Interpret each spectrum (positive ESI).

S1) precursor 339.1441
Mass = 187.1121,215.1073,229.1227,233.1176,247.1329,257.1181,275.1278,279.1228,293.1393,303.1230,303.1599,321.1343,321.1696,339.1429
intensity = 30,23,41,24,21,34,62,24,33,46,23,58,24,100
assignment = C13H15O+,C14H15O2+,C15H17O2+,C14H17O3+,C15H19O3+ (loss of C2H4O4),C16H17O3+ (loss of CH6O4),C16H19O4+ (loss of CH2O2 + H2O),C15H19O5+ (loss of C2H4O2),C16H21O5+ (loss of CH2O2),C17H19O5+ (loss of 2 H2O),-,C17H21O6+ (loss of H2O),-,precursor
Annotation?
Ion C17H23O7+, likely [M+H]+ of C17H22O7; structure open. Observed at 4.8 min.

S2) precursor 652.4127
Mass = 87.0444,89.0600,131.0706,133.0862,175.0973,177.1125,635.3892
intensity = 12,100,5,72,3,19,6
assignment = C4H7O2+,C4H9O2+,C6H11O3+,C6H13O3+,C8H15O4+,C8H17O4+,-
Best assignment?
Tentative: HO-PEG14-OH (C28H58O15, [M+NH4]+), OCCOCCOCCOCCOCCOCCOCCOCCOCCOCCOCCOCCOCCOCCO, or a close isomer. Observed at 4.8 min.

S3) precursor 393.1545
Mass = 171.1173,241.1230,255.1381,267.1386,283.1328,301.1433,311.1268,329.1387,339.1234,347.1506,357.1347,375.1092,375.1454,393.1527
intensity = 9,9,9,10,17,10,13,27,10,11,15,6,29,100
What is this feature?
Unassigned. Observed at 4.8 min.

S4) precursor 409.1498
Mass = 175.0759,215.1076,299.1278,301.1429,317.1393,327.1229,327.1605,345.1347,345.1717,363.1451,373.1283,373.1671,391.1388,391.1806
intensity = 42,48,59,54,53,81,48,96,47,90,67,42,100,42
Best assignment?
No confident match or formula. Observed at 4.8 min.

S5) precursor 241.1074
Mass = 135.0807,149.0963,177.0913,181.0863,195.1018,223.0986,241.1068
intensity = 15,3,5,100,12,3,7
assignment = C9H11O+,-,C11H13O2+ (loss of CH2O2 + H2O),C10H13O3+ (loss of C2H4O2),C11H15O3+ (loss of CH2O2),-,precursor
Which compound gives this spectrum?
Ion C12H17O5+, likely [M+H]+ of C12H16O5; structure open. Observed at 4.8 min.

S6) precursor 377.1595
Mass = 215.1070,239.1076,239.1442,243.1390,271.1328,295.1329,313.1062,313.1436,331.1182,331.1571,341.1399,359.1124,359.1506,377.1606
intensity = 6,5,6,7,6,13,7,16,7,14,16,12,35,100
assignment = C14H15O2+,C16H15O2+,C17H19O+,C16H19O2+,C17H19O3+,C19H19O3+ (loss of CH6O4),-,C19H21O4+ (loss of CH2O2 + H2O),C18H19O6+ (loss of C2H6O),-,C20H21O5+ (loss of 2 H2O),-,C20H23O6+ (loss of H2O),precursor
Which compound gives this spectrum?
Ion formula C20H25O7+; adduct and structure open. Observed at 4.8 min.

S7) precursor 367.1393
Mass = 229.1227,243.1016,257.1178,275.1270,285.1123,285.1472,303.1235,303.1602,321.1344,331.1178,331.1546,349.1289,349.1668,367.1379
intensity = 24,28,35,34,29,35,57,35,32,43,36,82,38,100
assignment = C15H17O2+,C15H15O3+,C16H17O3+,-,C17H17O4+ (loss of CH6O4),-,C17H19O5+ (loss of CH2O2 + H2O),-,C17H21O6+ (loss of CH2O2),C18H19O6+ (loss of 2 H2O),-,C18H21O7+ (loss of H2O),-,precursor
What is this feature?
Ion C18H23O8+, likely [M+H]+ of C18H22O8; structure open. Observed at 4.9 min.

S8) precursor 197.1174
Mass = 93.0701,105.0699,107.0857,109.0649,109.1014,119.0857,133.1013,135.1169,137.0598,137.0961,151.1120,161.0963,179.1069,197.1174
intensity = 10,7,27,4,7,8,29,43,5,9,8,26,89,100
assignment = C7H9+,C8H9+ (loss of C3H8O3),C8H11+ (loss of C3H6O3),C7H9O+ (loss of C4H8O2),C8H13+ (loss of C3H4O3),C9H11+ (loss of C2H6O3),C10H13+ (loss of CH2O2 + H2O),C10H15+ (loss of CH2O3),C8H9O2+ (loss of C3H8O),C9H13O+ (loss of C2H4O2),C10H15O+ (loss of CH2O2),C11H13O+ (loss of 2 H2O),C11H15O2+ (loss of H2O),precursor
What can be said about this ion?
Putatively Loliolide (C11H16O3, [M+H]+): CC1(C)CC(O)CC2(C)OC(=O)C=C12 Isomers are not excluded. Belongs to Organoheterocyclic compounds > Benzofurans. Observed at 5.0 min.

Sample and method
Source given for the study: environmental samples
Acquired on: Q-Exactive
Study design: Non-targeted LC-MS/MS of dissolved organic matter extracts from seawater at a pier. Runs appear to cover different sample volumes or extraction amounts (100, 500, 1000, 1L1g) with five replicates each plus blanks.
Preparation in this study: Dissolved organic matter extracts analysed by untargeted LC-MS/MS on a Q-Exactive instrument.
Material: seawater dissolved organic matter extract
Method: Q-Exactive LC-MS/MS
Study: DOM Scripps Pier - 02162016
Keywords: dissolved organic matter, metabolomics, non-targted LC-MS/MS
